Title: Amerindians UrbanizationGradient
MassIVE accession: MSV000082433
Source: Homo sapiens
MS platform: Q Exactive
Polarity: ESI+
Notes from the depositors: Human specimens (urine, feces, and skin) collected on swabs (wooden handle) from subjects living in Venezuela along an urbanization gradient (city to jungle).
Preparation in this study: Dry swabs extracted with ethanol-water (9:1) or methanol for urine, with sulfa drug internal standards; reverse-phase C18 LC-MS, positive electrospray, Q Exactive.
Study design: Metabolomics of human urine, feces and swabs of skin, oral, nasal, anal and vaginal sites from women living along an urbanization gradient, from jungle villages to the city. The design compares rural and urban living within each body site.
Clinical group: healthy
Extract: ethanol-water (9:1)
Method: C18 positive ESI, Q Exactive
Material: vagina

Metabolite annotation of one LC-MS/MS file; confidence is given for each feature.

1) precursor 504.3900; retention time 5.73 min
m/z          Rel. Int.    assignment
213.1123     100          C11H17O4+
469.3525     74           C27H49O6+ loss of H2O + NH3
313.2732     72           C19H37O3+
83.0857      61           C6H11+
175.0966     56           C8H15O4+
231.1229     49           C11H19O5+
111.0805     35           C7H11O+
57.0704      28           C4H9+
157.0861     23           C8H13O3+
95.0856      20           C7H11+
71.0859      18           C5H11+
81.0701      14           C6H9+
463.3199     14
85.1013      13           C6H13+
109.1013     13           C8H13+
69.0702      12           C5H9+
55.0547      10           C4H7+
97.1013      8            C7H13+
127.1116     8            C8H15O+
470.3550     8
129.0910     8            C7H13O2+
201.1483     8            C11H21O3+
139.0753     7            C8H11O2+
67.0546      7            C5H7+
314.2770     7
343.2481     7            C19H35O5+
97.0650      6            C6H9O+
327.2520     5            C19H35O4+
423.3250     5
123.1170     5            C9H15+
93.0700      5            C7H9+
239.2375     5            C16H31O+
57.0340      4            C3H5O+
107.0856     4            C8H11+
214.1163     4
125.0963     3
Identity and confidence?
Ion C27H54NO7+, likely [M+NH4]+ of C27H50O7; structure open. Class: Glycerolipids.

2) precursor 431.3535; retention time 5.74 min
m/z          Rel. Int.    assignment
333.2786     100          C22H37O2+ loss of C6H10O
413.3418     45           C28H45O2+ loss of H2O
95.0856      27           C7H11+
81.0701      26           C6H9+
71.0859      18           C5H11+
57.0704      17           C4H9+
109.1012     16           C8H13+
133.1011     15
69.0703      13           C5H9+
119.0856     13           C9H11+
107.0856     12           C8H11+
85.1013      12           C6H13+
161.1326     12           C12H17+
83.0857      11           C6H11+
147.1170     11           C11H15+
123.1169     10           C9H15+
334.2825     10
121.1012     10
121.0648     10           C8H9O+
175.1481     10           C13H19+
93.0699      10           C7H9+
97.1012      10           C7H13+
135.1168     9            C10H15+
329.2838     9            C23H37O+
149.1326     8            C11H17+
109.0648     8            C7H9O+
105.0700     7            C8H9+
414.3453     7
137.1326     7            C10H17+
95.0492      7            C6H7O+
371.3315     7            C26H43O+ loss of C2H4O2
395.3309     6            C28H43O+ loss of 2 H2O
189.1637     6            C14H21+
111.0804     6            C7H11O+
193.1224     6            C12H17O2+
79.0544      6            C6H7+
Identity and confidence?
Best ion formula, uncertain: C28H47O3+.

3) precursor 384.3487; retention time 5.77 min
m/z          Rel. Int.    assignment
349.3105     100          C23H41O2+ loss of H2O + NH3
95.0856      32           C7H11+
367.3216     27           C23H43O3+ loss of NH3
121.1013     26
81.0701      26           C6H9+
109.1012     22           C8H13+
331.2991     22           C23H39O+ loss of 2 H2O + NH3
135.1168     18           C10H15+
83.0857      15           C6H11+
97.1012      14           C7H13+
57.0704      12           C4H9+
67.0546      11           C5H7+
123.1169     11           C9H15+
107.0856     11           C8H11+
69.0702      11           C5H9+
71.0859      10           C5H11+
313.2884     10           C23H37+ loss of H9NO3
149.1326     10           C11H17+
350.3139     9
338.3412     9            C22H44NO+ loss of CH2O2
93.0700      9            C7H9+
133.1012     8
100.0758     8            C5H10NO+
97.0649      7            C6H9O+
161.1328     7            C12H17+
147.1169     6            C11H15+
111.1167     6            C8H15+
119.0856     6            C9H11+
137.1328     6            C10H17+
247.2417     6
85.1013      6            C6H13+
163.1480     5            C12H19+
99.0807      4            C6H11O+
87.0442      4            C4H7O2+
55.0548      4            C4H7+
111.0806     4
Identity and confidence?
Best ion formula, uncertain: C23H46NO3+.

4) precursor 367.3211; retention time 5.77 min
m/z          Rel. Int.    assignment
349.3105     100          C23H41O2+ loss of H2O
95.0856      57           C7H11+
81.0701      44           C6H9+
121.1012     38
109.1013     34           C8H13+
57.0704      27           C4H9+
135.1169     24           C10H15+
93.0700      23           C7H9+
83.0857      22           C6H11+
71.0859      22           C5H11+
97.1014      21           C7H13+
67.0546      21           C5H7+
107.0856     20           C8H11+
123.1169     20           C9H15+
331.2996     19           C23H39O+ loss of 2 H2O
69.0702      19           C5H9+
97.0648      18           C6H9O+
85.1013      13           C6H13+
133.1014     13
149.1327     12           C11H17+
147.1172     12
350.3123     11
313.2894     11
111.1169     11           C8H15+
161.1333     10
119.0856     9
71.0495      9            C4H7O+
131.0852     9
105.0700     9
137.1325     8            C10H17+
55.0548      8            C4H7+
159.1167     8
79.0545      7
163.1483     7            C12H19+
145.1012     7
91.0543      6
What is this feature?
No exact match. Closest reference: FA 22:1 ([M+H]+ 339.3258), shifted by +27.9949 (+CO). Ion C23H43O3+, neutral C23H42O3. The formula is firmer than the structure. Co-elutes with 3, which gives this ion as a fragment: possibly formed in the source.

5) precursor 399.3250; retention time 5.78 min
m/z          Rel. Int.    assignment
341.2844     100          C24H37O+ loss of C3H6O
95.0856      57           C7H11+
97.0649      46           C6H9O+
81.0701      42           C6H9+
125.0598     42           C7H9O2+
399.3261     39           C27H43O2+ precursor
69.0703      37           C5H9+
109.1013     37           C8H13+
381.3157     35           C27H41O+ loss of H2O
57.0704      32           C4H9+
353.3425     30
83.0857      29           C6H11+
97.1013      27           C7H13+
121.1012     26
71.0859      23           C5H11+
123.1167     22           C9H15+
143.0706     21
135.1169     20           C10H15+
85.1014      18           C6H13+
67.0546      16           C5H7+
107.0855     15           C8H11+
60.0449      15
382.4052     14
363.3258     14
93.0700      13           C7H9+
149.1329     13           C11H17+
111.1168     12           C8H15+
354.3464     12
133.1013     11
109.0647     9            C7H9O+
115.0756     9            C6H11O2+
342.2881     9
147.1170     9            C11H15+
203.1435     9            C14H19O+
119.0854     9            C9H11+
364.3309     9
Identity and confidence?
Ion formula C27H43O2+; adduct and structure open.

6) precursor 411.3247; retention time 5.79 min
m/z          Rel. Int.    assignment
411.3232     100          C28H43O2+ precursor
121.1012     73
95.0856      60           C7H11+
109.1013     50           C8H13+
133.1012     49
201.1638     49           C15H21+
107.0856     46           C8H11+
119.0856     41           C9H11+
135.1168     36           C10H15+
203.1796     32           C15H23+
123.1168     26           C9H15+
159.1170     25           C12H15+
161.1326     25           C12H17+
147.1167     25           C11H15+
324.2809     22           C24H36+•
315.2317     22           C21H31O2+ loss of C7H12
81.0701      22           C6H9+
229.1953     21           C17H25+
189.1638     19           C14H21+
175.1482     18           C13H19+
217.1954     17           C16H25+
177.1639     17           C13H21+
145.1012     16           C11H13+
227.1797     16           C17H23+
93.0700      15           C7H9+
137.1325     15           C10H17+
187.1482     15           C14H19+
69.0702      14           C5H9+
369.3159     14           C26H41O+ loss of C2H2O
149.1326     13           C11H17+
323.2732     13           C24H35+ loss of C4H8O2
173.1327     13           C13H17+
191.1794     13           C14H23+
215.1798     12           C16H23+
171.1169     12           C13H15+
243.2108     12           C18H27+
What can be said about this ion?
Ion formula C28H43O2+; adduct and structure open.

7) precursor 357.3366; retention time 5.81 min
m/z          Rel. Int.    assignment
57.0704      100          C4H9+
71.0859      92           C5H11+
95.0856      77           C7H11+
83.0858      67           C6H11+
69.0703      67           C5H9+
85.1014      65           C6H13+
97.1013      64           C7H13+
81.0701      61           C6H9+
121.1012     56
135.1169     56           C10H15+
109.1012     49           C8H13+
149.1328     48           C11H17+
107.0857     39           C8H11+
111.1169     33           C8H15+
303.3034     31           C22H39+ loss of 3 H2O
139.1121     29           C9H15O+
321.3153     28           C22H41O+ loss of 2 H2O
163.1482     27           C12H19+
153.1275     27           C10H17O+
97.0648      26           C6H9O+
111.0801     26           C7H11O+
93.0701      26           C7H9+
125.0961     25
123.1168     24           C9H15+
177.1635     22           C13H21+
67.0546      20           C5H7+
55.0547      20           C4H7+
219.2110     17
137.1324     13           C10H17+
167.1431     12           C11H19O+
125.1325     12           C9H17+
195.1746     11           C13H23O+
79.0543      11           C6H7+
73.0287      11
115.0756     7            C6H11O2+
254.2846     7
Best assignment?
Level 3: related to the [M+H]+ ion of 16-hydroxypalmitic acid, O=C(O)CCCCCCCCCCCCCCCO, with +C6H12 (+84.0939 Da). Ion C22H45O3+, neutral C22H44O3. Most simply C6H12 more (longer chain), position undetermined. The scaffold is a hypothesis.

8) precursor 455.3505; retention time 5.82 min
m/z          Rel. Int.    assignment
437.3416     100          C30H45O2+ loss of H2O
149.1326     40           C11H17+
455.3522     40           C30H47O3+ precursor
95.0856      25           C7H11+
111.0805     21           C7H11O+
81.0701      19           C6H9+
191.1432     18           C13H19O+
97.1013      18           C7H13+
109.1013     17           C8H13+
121.1012     16
107.0856     13           C8H11+
83.0857      12           C6H11+
57.0704      11           C4H9+
125.0962     11
69.0703      10           C5H9+
419.3322     9            C30H43O+ loss of 2 H2O
55.0548      9            C4H7+
123.1168     9            C9H15+
135.1169     8            C10H15+
438.3462     8
71.0859      8            C5H11+
163.1120     8            C11H15O+
181.1224     8            C11H17O2+
133.1010     8
119.0856     7            C9H11+
93.0701      7            C7H9+
67.0546      7            C5H7+
299.2010     6            C20H27O2+
85.1013      6            C6H13+
79.0546      6            C6H7+
137.1323     5            C10H17+
139.1117     5            C9H15O+
85.0650      5            C5H9O+
159.1170     5            C12H15+
83.0493      4            C5H7O+
145.1013     4            C11H13+
What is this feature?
Ion C30H47O3+, likely [M+H]+ of C30H46O3; structure open.

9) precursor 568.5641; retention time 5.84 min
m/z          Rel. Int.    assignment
284.2945     100          C18H38NO+
550.5563     81           C36H72NO2+ loss of H2O
266.2840     33           C18H36N+
60.0449      25
95.0856      22           C7H11+
81.0701      18
109.1013     12           C8H13+
302.3049     11           C18H40NO2+
83.0858      10
57.0704      10
69.0702      10
97.1014      9            C7H13+
551.5592     9
71.0859      8
67.0546      7
85.1013      6
70.0654      6
568.5677     6            C36H74NO3+ precursor
89.0598      6
285.2982     6
532.5448     5            C36H70NO+ loss of 2 H2O
123.1169     5            C9H15+
87.0443      5
254.2839     5            C17H36N+
55.0548      4
57.0340      4
59.0497      4
111.1166     4            C8H15+
135.1164     3
107.0856     3
121.1011     3
93.0699      3
99.0441      3
447.3473     3
149.0961     2
163.1120     2
What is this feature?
Tentative: Cer 36:0;O2 (C36H73NO3, [M+H]+). Sum composition; the individual chains are not resolved. (ceramide)

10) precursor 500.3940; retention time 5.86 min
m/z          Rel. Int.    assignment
209.1174     100          C12H17O3+
81.0701      56           C6H9+
167.1068     55           C10H15O2+
191.1067     31           C12H15O2+
101.0598     22           C5H9O2+
149.0962     22           C10H13O+
465.3575     18           C28H49O5+ loss of H2O + NH3
227.1280     18           C12H19O4+
163.1119     17           C11H15O+
129.0546     12           C6H9O3+
121.1011     7
99.0441      7            C5H7O2+
181.1223     7            C11H17O2+
95.0856      6            C7H11+
107.0855     6            C8H11+
145.1011     6            C11H13+
71.0859      5            C5H11+
83.0493      5            C5H7O+
109.1012     5            C8H13+
57.0704      5            C4H9+
111.0804     4            C7H11O+
173.0963     4            C12H13O+
55.0548      4            C4H7+
447.3482     4            C28H47O4+ loss of 2 H2O + NH3
119.0856     4            C9H11+
179.1068     4            C11H15O2+
139.0753     4
210.1209     4
79.0545      4
131.0856     4
83.0857      4
483.3690     4
97.0648      3
197.1172     3
85.1014      3
99.0805      3
Annotation?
Ion formula C28H54NO6+; adduct and structure open.

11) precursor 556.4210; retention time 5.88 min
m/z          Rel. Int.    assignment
87.0442      100          C4H7O2+
313.2732     92           C19H37O3+
227.1280     92           C12H19O4+
521.3837     52           C31H53O6+ loss of H2O + NH3
163.1120     50           C11H15O+
283.1538     33           C15H23O5+
135.1168     29           C10H15+
95.0856      28           C7H11+
74.0967      24
81.0701      20           C6H9+
57.0704      18           C4H9+
145.1013     16           C11H13+
59.0496      16           C3H7O+
71.0858      16           C5H11+
107.0856     13           C8H11+
121.1012     13
109.1014     12           C8H13+
83.0857      12           C6H11+
181.1225     12           C11H17O2+
93.0700      11           C7H9+
99.0442      11           C5H7O2+
85.1013      10           C6H13+
69.0702      10           C5H9+
89.0598      9
119.0859     9            C9H11+
95.0490      8            C6H7O+
133.1014     8
447.3475     8            C28H47O4+
97.1013      7            C7H13+
73.0287      7            C3H5O2+
211.1334     7            C12H19O3+
314.2760     7
97.0647      6            C6H9O+
85.0649      6            C5H9O+
123.1168     6            C9H15+
101.0599     6            C5H9O2+
What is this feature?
Ion formula C31H58NO7+; adduct and structure open. Class: Glycerolipids.

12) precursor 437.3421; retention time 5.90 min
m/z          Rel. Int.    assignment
437.3418     100          C30H45O2+ precursor
95.0856      44           C7H11+
81.0701      34           C6H9+
109.1012     26           C8H13+
419.3916     26
340.2751     21           C24H36O+•
67.0547      18           C5H7+
57.0704      16           C4H9+
97.1013      16           C7H13+
69.0703      15           C5H9+
83.0857      15           C6H11+
121.1011     14
123.1169     13           C9H15+
71.0859      13           C5H11+
107.0855     12           C8H11+
135.1170     12           C10H15+
401.3344     12
402.3429     11
339.2686     10           C24H35O+ loss of C6H10O
311.2730     10           C23H35+
173.1325     9            C13H17+
93.0700      9            C7H9+
401.3800     8
85.1012      8            C6H13+
149.1329     8            C11H17+
137.1324     7            C10H17+
159.1172     7            C12H15+
133.1010     7
97.0647      7            C6H9O+
119.0856     6            C9H11+
55.0548      6            C4H7+
85.0649      6            C5H9O+
105.0700     6            C8H9+
161.1323     6            C12H17+
147.1169     5            C11H15+
161.0966     5            C11H13O+
What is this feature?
Ion formula C30H45O2+; adduct and structure open.

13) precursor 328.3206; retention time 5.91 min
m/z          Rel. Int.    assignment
328.3223     100          C20H42NO2+ precursor
69.0703      64           C5H9+
83.0857      64           C6H11+
97.1013      63           C7H13+
57.0704      40           C4H9+
71.0859      31           C5H11+
111.1169     30           C8H15+
95.0856      24           C7H11+
310.3101     23           C20H40NO+ loss of H2O
55.0548      20           C4H7+
81.0701      20           C6H9+
85.1013      19           C6H13+
109.1012     17           C8H13+
121.1013     16
135.1169     16           C10H15+
100.0758     14           C5H10NO+
114.0914     14           C6H12NO+
107.0856     13           C8H11+
97.0649      12           C6H9O+
111.0803     12           C7H11O+
93.0699      11           C7H9+
149.1327     11           C11H17+
275.2741     9            C20H35+ loss of 2 H2O + NH3
67.0547      9            C5H7+
86.0602      9            C4H8NO+
123.1169     8            C9H15+
293.2828     8            C20H37O+ loss of H2O + NH3
128.1071     7            C7H14NO+
125.1324     7            C9H17+
125.0963     6
137.1327     5            C10H17+
79.0545      5            C6H7+
163.1486     5            C12H19+
139.1119     5            C9H15O+
72.0812      4            C4H10N+
72.0449      2
Which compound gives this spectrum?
Ion formula C20H42NO2+; adduct and structure open. Class: Fatty Acyls.

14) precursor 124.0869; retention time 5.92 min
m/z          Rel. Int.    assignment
124.0870     100          C6H10N3+ precursor
82.0528      42
83.0605      31           C4H7N2+ loss of C2H3N
81.0450      28           C4H5N2+ loss of C2H5N
56.0500      7            C3H6N+ loss of C3H4N2
96.0683      5
54.0344      4            C3H4N+ loss of C3H6N2
83.0561      4
95.0604      3            C5H7N2+ loss of CH3N
107.0604     3            C6H7N2+ loss of NH3
84.0447      2
97.0763      2            C5H9N2+ loss of HCN
68.0500      1
80.0498      1
81.0701      1
70.0656      1
84.0639      1
Annotation?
Ion formula C6H10N3+; adduct and structure open.

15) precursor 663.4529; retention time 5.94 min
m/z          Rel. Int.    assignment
495.2661     100          C30H40O4P+
439.2035     57           C26H32O4P+
551.3288     50           C34H48O4P+
383.1408     36           C22H24O4P+
607.3914     27           C38H56O4P+ loss of C4H8
327.0779     21           C18H16O4P+
57.0704      19
496.2692     9
663.4529     6            C42H64O4P+ precursor
440.2069     5
552.3312     5
608.3948     3
384.1448     3
60.0449      3
147.1167     2
87.0440      2
59.0496      2
251.0462     2
95.0856      2
328.0816     1
81.0697      1
307.1075     1
280.2626     1
121.1006     1
125.0956     1
97.1008      1
Annotation?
[M+H]+, C42H63O4P, C(C)(C)(C)c1cc(C(C)(C)C)ccc1OP(=O)(Oc1ccc(C(C)(C)C)cc1C(C)(C)C)Oc1ccc(C(C)(C)C)cc1C(C)(C)C, Tris(2,4-di-tert-butylphenyl)phosphate [level 2]. (Organic acids and derivatives > Organic phosphoric acids and derivatives)

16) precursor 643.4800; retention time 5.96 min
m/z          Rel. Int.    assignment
125.0961     100
97.1013      85           C7H13+
189.1122     85           C9H17O4+
59.0497      74           C3H7O+
227.1282     52           C12H19O4+
87.0442      43           C4H7O2+
57.0704      41           C4H9+
369.2278     39           C20H33O6+
81.0701      39           C6H9+
95.0857      35           C7H11+
83.0857      32           C6H11+
107.0855     31           C8H11+
55.0548      30           C4H7+
387.2368     30           C20H35O7+
71.0859      30           C5H11+
313.2735     27           C19H37O3+
73.0287      25           C3H5O2+
483.3652     24
153.0905     20           C9H13O2+
109.1014     20           C8H13+
117.0906     19           C6H13O2+
625.4680     19           C36H65O8+ loss of H2O
245.1380     18           C12H21O5+
69.0702      18           C5H9+
85.1013      18           C6H13+
143.1069     17           C8H15O2+
455.3768     17
67.0546      16           C5H7+
171.1019     15           C9H15O3+
57.0340      14           C3H5O+
89.0599      14
79.0545      13           C6H7+
447.3459     12
123.1167     12           C9H15+
93.0699      11           C7H9+
109.0648     11           C7H9O+
What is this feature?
Ion C36H67O9+, likely [M+H]+ of C36H66O9; structure open.

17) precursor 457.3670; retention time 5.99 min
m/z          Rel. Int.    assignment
439.3575     100          C30H47O2+ loss of H2O
95.0856      27           C7H11+
243.2108     23           C18H27+
137.1326     23           C10H17+
457.3684     21           C30H49O3+ precursor
411.3626     17           C29H47O+ loss of CH2O2
81.0701      16           C6H9+
109.1013     14           C8H13+
123.1169     14           C9H15+
175.1481     13           C13H19+
301.2156     11           C20H29O2+
121.1012     10
440.3608     9
83.0857      8            C6H11+
69.0703      8            C5H9+
119.0857     8            C9H11+
97.1013      8            C7H13+
135.1169     8            C10H15+
107.0855     7            C8H11+
57.0704      7            C4H9+
133.1014     7
165.0909     6            C10H13O2+
303.2314     6            C20H31O2+
174.1284     5
393.3517     5            C29H45+ loss of CH2O2 + H2O
149.1329     5            C11H17+
111.1168     5            C8H15+
221.1542     5            C14H21O2+
147.1166     5            C11H15+
151.1487     4            C11H19+
421.3542     4
193.1221     4
217.1960     4
191.1798     4
67.0545      4
245.2280     4
Best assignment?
Ion C30H49O3+, likely [M+H]+ of C30H48O3; structure open.

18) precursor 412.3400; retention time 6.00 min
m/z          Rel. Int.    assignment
139.0754     100          C8H11O2+
121.0649     65           C8H9O+
93.0700      59           C7H9+
95.0856      34           C7H11+
81.0701      31           C6H9+
97.0649      30           C6H9O+
71.0859      27           C5H11+
79.0545      26           C6H7+
57.0704      25           C4H9+
377.3419     23
109.1014     21           C8H13+
95.0493      20           C6H7O+
109.0649     18           C7H9O+
69.0703      17           C5H9+
239.2374     16           C16H31O+
83.0857      16           C6H11+
85.1014      16           C6H13+
97.1012      15           C7H13+
123.1169     13           C9H15+
67.0547      12           C5H7+
111.0805     12           C7H11O+
119.0856     11           C9H11+
121.1013     10
135.1170     9            C10H15+
159.1171     9            C12H15+
133.1011     8
395.3662     8
111.1170     8            C8H15+
137.1325     7            C10H17+
107.0855     7            C8H11+
149.1325     5            C11H17+
359.3305     5
91.0545      5            C7H7+
55.0548      5            C4H7+
147.1169     5            C11H15+
145.1013     4            C11H13+
Identity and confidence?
Level 4: C24H42O4 | [M+NH4]+.
